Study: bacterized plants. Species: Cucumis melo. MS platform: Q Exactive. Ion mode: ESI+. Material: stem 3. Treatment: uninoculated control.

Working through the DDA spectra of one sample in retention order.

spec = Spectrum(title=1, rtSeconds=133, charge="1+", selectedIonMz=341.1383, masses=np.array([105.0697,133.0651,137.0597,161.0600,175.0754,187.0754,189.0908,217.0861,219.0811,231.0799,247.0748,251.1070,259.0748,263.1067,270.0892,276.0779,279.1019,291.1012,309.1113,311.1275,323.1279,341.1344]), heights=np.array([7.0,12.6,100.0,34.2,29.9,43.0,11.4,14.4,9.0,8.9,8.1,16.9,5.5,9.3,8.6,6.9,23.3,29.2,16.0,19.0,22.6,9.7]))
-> Ion formula C20H21O5+; adduct and structure open. Confidence 1.00.
Peak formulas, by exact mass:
323.1279 C20H19O4+ (loss of H2O)
311.1275 C19H19O4+ (loss of CH2O)
309.1113 C19H17O4+ (loss of CH4O)
291.1012 C19H15O3+ (loss of CH6O2)
279.1019 C18H15O3+ (loss of C2H6O2)
263.1067 C18H15O2+ (loss of C2H6O3)
259.0748 C18H11O2+ (loss of C2H10O3)
251.1070 C17H15O2+ (loss of C3H6O3)
247.0748 C17H11O2+ (loss of C3H10O3)
231.0799 C17H11O+
219.0811 C16H11O+
217.0861 C13H13O3+
189.0908 C12H13O2+
187.0754 C12H11O2+
175.0754 C11H11O2+
161.0600 C10H9O2+
137.0597 C8H9O2+
133.0651 C9H9O+
105.0697 C8H9+

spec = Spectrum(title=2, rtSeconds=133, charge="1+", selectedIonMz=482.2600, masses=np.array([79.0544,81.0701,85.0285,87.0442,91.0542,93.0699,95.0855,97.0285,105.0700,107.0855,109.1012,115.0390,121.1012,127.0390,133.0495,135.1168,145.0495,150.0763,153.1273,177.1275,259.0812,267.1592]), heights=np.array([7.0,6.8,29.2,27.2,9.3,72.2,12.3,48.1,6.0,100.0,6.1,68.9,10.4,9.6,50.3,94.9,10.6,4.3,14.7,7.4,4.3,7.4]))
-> C21H40NO11+; most likely C21H36O11 as [M+NH4]+. No structure assigned. Confidence 0.98.
Peak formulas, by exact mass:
259.0812 C11H15O7+
177.1275 C12H17O+
153.1273 C10H17O+
150.0763 C5H12NO4+
145.0495 C6H9O4+
135.1168 C10H15+
133.0495 C5H9O4+
127.0390 C6H7O3+
121.1012 C9H13+
115.0390 C5H7O3+
109.1012 C8H13+
107.0855 C8H11+
105.0700 C8H9+
97.0285 C5H5O2+
95.0855 C7H11+
93.0699 C7H9+
91.0542 C7H7+
87.0442 C4H7O2+
85.0285 C4H5O2+
81.0701 C6H9+
79.0544 C6H7+

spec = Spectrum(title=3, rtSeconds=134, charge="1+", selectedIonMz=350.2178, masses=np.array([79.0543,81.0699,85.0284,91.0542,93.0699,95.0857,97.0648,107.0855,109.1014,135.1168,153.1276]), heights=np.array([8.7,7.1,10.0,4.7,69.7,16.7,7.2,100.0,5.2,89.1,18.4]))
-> C16H32NO7+; most likely C16H28O7 as [M+NH4]+. No structure assigned. Confidence 0.99.
Peak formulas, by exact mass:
153.1276 C10H17O+
135.1168 C10H15+
109.1014 C8H13+
107.0855 C8H11+
97.0648 C6H9O+
95.0857 C7H11+
93.0699 C7H9+
91.0542 C7H7+
85.0284 C4H5O2+
81.0699 C6H9+
79.0543 C6H7+
Structure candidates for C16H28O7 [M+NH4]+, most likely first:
5% CC(C)C1(OC2OC(CO)C(O)C(O)C2O)CC=C(CO)CC1
5% CC(C)=CCC(O)C(C)=CCOC1OC(CO)C(O)C(O)C1O
90% something else

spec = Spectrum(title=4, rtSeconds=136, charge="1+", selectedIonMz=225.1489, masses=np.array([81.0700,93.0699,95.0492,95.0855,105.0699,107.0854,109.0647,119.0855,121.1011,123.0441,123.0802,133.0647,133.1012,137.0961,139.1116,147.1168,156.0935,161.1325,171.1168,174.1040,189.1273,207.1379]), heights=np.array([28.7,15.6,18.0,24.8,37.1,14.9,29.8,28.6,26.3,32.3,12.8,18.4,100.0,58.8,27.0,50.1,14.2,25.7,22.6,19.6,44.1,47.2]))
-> Ion formula C13H21O3+; adduct and structure open. Confidence 1.00.
Peak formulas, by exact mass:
207.1379 C13H19O2+ (loss of H2O)
189.1273 C13H17O+ (loss of 2 H2O)
174.1040 C12H14O+•
171.1168 C13H15+ (loss of 3 H2O)
161.1325 C12H17+ (loss of CH2O2 + H2O)
156.0935 C12H12+•
147.1168 C11H15+ (loss of C2H6O3)
139.1116 C9H15O+ (loss of C4H6O2)
137.0961 C9H13O+ (loss of C4H8O2)
133.1012 C10H13+ (loss of C3H8O3)
123.0802 C8H11O+
123.0441 C7H7O2+
121.1011 C9H13+
119.0855 C9H11+
109.0647 C7H9O+
107.0854 C8H11+
105.0699 C8H9+
95.0855 C7H11+
95.0492 C6H7O+
93.0699 C7H9+
81.0700 C6H9+

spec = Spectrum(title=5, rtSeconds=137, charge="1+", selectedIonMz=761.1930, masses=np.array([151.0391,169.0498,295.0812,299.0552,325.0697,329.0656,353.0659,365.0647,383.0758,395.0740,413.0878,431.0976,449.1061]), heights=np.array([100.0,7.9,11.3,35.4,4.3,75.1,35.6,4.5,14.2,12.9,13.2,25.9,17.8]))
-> C35H37O19+; most likely C35H36O19 as [M+H]+. No structure assigned. Likely class: Flavonoids. Confidence 1.00.
Peak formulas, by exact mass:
431.0976 C21H19O10+
413.0878 C21H17O9+
383.0758 C20H15O8+
365.0647 C20H13O7+
353.0659 C19H13O7+
329.0656 C17H13O7+
299.0552 C16H11O6+
295.0812 C14H15O7+
169.0498 C8H9O4+
151.0391 C8H7O3+
Structure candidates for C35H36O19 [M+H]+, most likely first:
16% COc1cc(C(=O)OCC2OC(OC3C(c4c(O)cc5oc(-c6ccc(O)c(O)c6)cc(=O)c5c4O)OC(CO)C(O)C3O)C(O)C(O)C2O)ccc1O (in silico)
6% COc1cc(C(=O)OCC2OC(Oc3cc4oc(-c5ccc(O)c(O)c5)cc(=O)c4c(O)c3C3OC(CO)C(O)C(O)C3O)C(O)C(O)C2O)ccc1O (in silico)
78% something else

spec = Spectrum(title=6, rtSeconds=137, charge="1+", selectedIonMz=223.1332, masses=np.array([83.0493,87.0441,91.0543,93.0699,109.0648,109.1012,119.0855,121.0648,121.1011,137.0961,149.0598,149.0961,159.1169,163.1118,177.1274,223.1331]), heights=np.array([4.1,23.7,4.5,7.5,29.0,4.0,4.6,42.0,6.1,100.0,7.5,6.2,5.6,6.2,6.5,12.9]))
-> Ion formula C13H19O3+; adduct and structure open. Confidence 1.00.
Peak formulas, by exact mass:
223.1331 C13H19O3+ precursor
177.1274 C12H17O+ (loss of CH2O2)
163.1118 C11H15O+ (loss of C2H4O2)
159.1169 C12H15+ (loss of CH2O2 + H2O)
149.0961 C10H13O+ (loss of C3H6O2)
149.0598 C9H9O2+ (loss of C4H10O)
137.0961 C9H13O+ (loss of C4H6O2)
121.1011 C9H13+
121.0648 C8H9O+
119.0855 C9H11+
109.1012 C8H13+
109.0648 C7H9O+
93.0699 C7H9+
91.0543 C7H7+
87.0441 C4H7O2+
83.0493 C5H7O+

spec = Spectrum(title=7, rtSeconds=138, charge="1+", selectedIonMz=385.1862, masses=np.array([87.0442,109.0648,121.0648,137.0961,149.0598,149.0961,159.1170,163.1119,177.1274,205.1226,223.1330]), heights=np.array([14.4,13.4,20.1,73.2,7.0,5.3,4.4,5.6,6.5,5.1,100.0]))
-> C19H29O8+; most likely C19H28O8 as [M+H]+. No structure assigned. Confidence 0.98.
Peak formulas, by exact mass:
223.1330 C13H19O3+
205.1226 C13H17O2+
177.1274 C12H17O+
163.1119 C11H15O+
159.1170 C12H15+
149.0961 C10H13O+
149.0598 C9H9O2+
137.0961 C9H13O+
121.0648 C8H9O+
109.0648 C7H9O+
87.0442 C4H7O2+
Structure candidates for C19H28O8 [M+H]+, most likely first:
10% CC1=CC(=O)CC(C)(C)C1C=CC(=O)COC1OC(CO)C(O)C(O)C1O (in silico)
7% Excoecarioside B, CC1C=CC2(O1)C(COC1OC(CO)C(O)C(O)C1O)=CC(=O)CC2(C)C
83% something else

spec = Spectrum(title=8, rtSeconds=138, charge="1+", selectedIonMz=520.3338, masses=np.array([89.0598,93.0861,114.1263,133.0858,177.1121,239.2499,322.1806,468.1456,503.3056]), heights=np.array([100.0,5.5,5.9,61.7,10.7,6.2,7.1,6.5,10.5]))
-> undecaethylene glycol, OCCOCCOCCOCCOCCOCCOCCOCCOCCOCCOCCO; C22H46O12, [M+NH4]+. No standard was run. Confidence 0.94.
Peak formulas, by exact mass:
503.3056 C22H47O12+ (loss of NH3)
177.1121 C8H17O4+ from *CCOCCOCCOCCO
133.0858 C6H13O3+ from *CCOCCOCCO
89.0598 C4H9O2+ from *CCOCCO
Structure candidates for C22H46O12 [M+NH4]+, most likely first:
94% undecaethylene glycol, OCCOCCOCCOCCOCCOCCOCCOCCOCCOCCOCCO
6% something else

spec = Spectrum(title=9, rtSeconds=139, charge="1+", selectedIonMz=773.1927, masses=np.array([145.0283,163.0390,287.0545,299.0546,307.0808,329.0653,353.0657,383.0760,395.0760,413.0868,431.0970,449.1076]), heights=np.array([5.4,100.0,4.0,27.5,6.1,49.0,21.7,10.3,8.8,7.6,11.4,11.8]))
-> C36H37O19+; most likely C36H36O19 as [M+H]+. No structure assigned. Likely class: Flavonoids. Confidence 1.00.
Peak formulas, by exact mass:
449.1076 C21H21O11+
431.0970 C21H19O10+
413.0868 C21H17O9+
395.0760 C21H15O8+
383.0760 C20H15O8+
353.0657 C19H13O7+
329.0653 C17H13O7+
307.0808 C15H15O7+
299.0546 C16H11O6+
287.0545 C15H11O6+
163.0390 C9H7O3+
145.0283 C9H5O2+
Structure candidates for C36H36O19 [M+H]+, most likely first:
14% O=C(C=Cc1ccc(O)c(O)c1)OCC1OC(OC2C(c3c(O)cc4oc(-c5ccc(O)c(O)c5)cc(=O)c4c3O)OC(CO)C(O)C2O)C(O)C(O)C1O (in silico)
6% O=C(C=Cc1ccc(O)c(O)c1)OCC1OC(Oc2cc3oc(-c4ccc(O)c(O)c4)cc(=O)c3c(O)c2C2OC(CO)C(O)C(O)C2O)C(O)C(O)C1O (in silico)
80% something else

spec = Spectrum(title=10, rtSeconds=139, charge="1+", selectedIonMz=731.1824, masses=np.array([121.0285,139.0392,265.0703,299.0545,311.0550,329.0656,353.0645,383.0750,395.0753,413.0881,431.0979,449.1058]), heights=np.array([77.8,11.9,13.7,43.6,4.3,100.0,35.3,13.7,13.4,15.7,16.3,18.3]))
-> C34H35O18+; most likely C34H34O18 as [M+H]+. No structure assigned. Confidence 1.00.
Peak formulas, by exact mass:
431.0979 C21H19O10+
413.0881 C21H17O9+
395.0753 C21H15O8+
383.0750 C20H15O8+
329.0656 C17H13O7+
311.0550 C17H11O6+
299.0545 C16H11O6+
265.0703 C13H13O6+
139.0392 C7H7O3+
121.0285 C7H5O2+

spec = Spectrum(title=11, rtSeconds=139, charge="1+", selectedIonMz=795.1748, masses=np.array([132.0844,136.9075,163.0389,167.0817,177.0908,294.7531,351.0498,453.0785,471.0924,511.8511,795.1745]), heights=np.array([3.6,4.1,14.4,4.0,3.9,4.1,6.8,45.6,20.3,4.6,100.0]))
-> C36H36NaO19+; most likely C36H36O19 as [M+Na]+. No structure assigned. Confidence 0.97.
Peak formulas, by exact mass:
795.1745 C36H36NaO19+ precursor
471.0924 C23H19O11+
453.0785 C21H18NaO10+
351.0498 C19H11O7+
177.0908 C11H13O2+
163.0389 C9H7O3+
Structure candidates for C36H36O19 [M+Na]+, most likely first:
11% O=C(C=Cc1ccc(O)c(O)c1)OCC1OC(OC2C(c3c(O)cc4oc(-c5ccc(O)c(O)c5)cc(=O)c4c3O)OC(CO)C(O)C2O)C(O)C(O)C1O (in silico)
6% O=C(C=Cc1ccc(OC2OC(CO)C(O)C(O)C2O)c(O)c1)OC1C(c2c(O)cc3oc(-c4ccc(O)c(O)c4)cc(=O)c3c2O)OC(CO)C(O)C1O
83% something else

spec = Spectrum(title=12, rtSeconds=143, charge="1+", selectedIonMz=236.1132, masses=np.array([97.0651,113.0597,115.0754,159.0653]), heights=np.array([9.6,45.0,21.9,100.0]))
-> C9H18NO6+; most likely C9H14O6 as [M+NH4]+. No structure assigned. Confidence 0.86.
Peak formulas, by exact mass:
159.0653 C7H11O4+ (loss of C2H7NO2)
115.0754 C6H11O2+
113.0597 C6H9O2+
97.0651 C6H9O+
Structure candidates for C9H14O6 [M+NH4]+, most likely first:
22% triacetin, CC(=O)OCC(COC(C)=O)OC(C)=O
78% something else
